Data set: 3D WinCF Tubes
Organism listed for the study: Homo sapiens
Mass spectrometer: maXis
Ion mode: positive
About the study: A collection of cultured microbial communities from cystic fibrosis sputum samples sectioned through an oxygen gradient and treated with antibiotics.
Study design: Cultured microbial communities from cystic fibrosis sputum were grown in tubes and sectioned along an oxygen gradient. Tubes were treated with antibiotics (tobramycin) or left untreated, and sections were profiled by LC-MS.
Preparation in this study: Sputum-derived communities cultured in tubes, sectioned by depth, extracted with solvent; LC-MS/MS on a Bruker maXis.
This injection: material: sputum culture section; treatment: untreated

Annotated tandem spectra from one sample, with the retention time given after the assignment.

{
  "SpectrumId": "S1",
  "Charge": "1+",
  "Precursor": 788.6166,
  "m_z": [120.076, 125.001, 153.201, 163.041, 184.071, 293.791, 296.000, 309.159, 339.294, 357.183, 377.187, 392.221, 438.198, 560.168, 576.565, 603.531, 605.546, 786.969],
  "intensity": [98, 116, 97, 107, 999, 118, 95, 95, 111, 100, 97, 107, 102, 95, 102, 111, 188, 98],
  "label": ["", "", "", "", "", "", "", "C17H26O3P+", "", "", "", "", "", "", "", "C39H71O4+", "C39H73O4+", ""]
}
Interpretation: phosphatidylcholine; PC 36:1; C44H86NO8P; [M+H]+. RT 6.4 min.

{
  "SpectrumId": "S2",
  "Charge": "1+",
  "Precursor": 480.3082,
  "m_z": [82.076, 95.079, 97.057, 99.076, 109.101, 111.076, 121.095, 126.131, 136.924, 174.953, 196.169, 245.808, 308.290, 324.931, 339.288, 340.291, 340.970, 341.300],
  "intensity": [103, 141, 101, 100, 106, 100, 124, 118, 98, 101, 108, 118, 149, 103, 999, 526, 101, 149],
  "label": ["", "", "", "", "C8H13+", "", "", "", "", "", "C12H22NO+", "", "", "", "C21H39O3+", "", "", ""]
}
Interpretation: [M+H]+ of LPE 18:1, C23H46NO7P (rule-based lipid annotation). RT 6.8 min.

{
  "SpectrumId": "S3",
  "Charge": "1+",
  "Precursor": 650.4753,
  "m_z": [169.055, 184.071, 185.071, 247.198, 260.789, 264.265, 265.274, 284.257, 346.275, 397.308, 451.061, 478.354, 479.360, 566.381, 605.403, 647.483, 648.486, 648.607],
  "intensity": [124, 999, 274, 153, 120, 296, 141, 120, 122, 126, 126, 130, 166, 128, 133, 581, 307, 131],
  "label": ["", "", "", "", "", "", "", "C17H34NO2+", "C22H36NO2+", "C20H46O5P+", "", "", "", "C28H57NO8P+", "", "", "", ""]
}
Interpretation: Level 3: PC 26:0 | C34H68NO8P | [M+H]+. Sum composition; the individual chains are not resolved. RT 10.2 min.

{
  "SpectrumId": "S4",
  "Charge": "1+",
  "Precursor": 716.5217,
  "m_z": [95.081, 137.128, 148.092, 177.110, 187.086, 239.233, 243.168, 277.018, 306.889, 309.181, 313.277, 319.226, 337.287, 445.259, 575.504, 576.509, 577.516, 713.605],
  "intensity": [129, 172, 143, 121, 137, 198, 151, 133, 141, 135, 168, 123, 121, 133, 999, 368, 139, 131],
  "label": ["", "", "", "", "", "", "", "", "", "C14H30O5P+", "", "C20H31O3+", "", "", "C37H67O4+", "", "C37H69O4+", ""]
}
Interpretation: Level 3: PE 34:2 | C39H74NO8P | [M+H]+. Only the total of carbons and double bonds is known. RT 12.5 min.

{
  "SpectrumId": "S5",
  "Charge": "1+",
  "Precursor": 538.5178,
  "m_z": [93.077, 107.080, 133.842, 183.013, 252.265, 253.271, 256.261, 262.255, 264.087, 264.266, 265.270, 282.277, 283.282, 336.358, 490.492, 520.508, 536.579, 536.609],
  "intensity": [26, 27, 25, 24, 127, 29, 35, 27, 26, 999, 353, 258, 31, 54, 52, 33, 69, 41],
  "label": ["", "", "", "", "", "", "", "", "", "C18H34N+", "", "C18H36NO+", "", "", "", "", "", ""]
}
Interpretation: Level 3: Cer 18:1;O2/16:0 | C34H67NO3 | [M+H]+. RT 12.5 min.

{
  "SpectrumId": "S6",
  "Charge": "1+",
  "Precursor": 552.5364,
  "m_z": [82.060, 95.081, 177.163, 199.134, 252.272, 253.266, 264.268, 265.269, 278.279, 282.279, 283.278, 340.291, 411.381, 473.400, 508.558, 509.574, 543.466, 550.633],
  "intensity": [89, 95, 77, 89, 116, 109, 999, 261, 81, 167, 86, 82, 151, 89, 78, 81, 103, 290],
  "label": ["", "", "C13H21+", "", "", "", "C18H34N+", "", "", "C18H36NO+", "", "", "C26H51O3+", "", "", "", "", ""]
}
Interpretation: ceramide; Cer 18:1;O2/17:0; C35H69NO3; [M+H]+. Double-bond positions are not determined. RT 9.5 min.
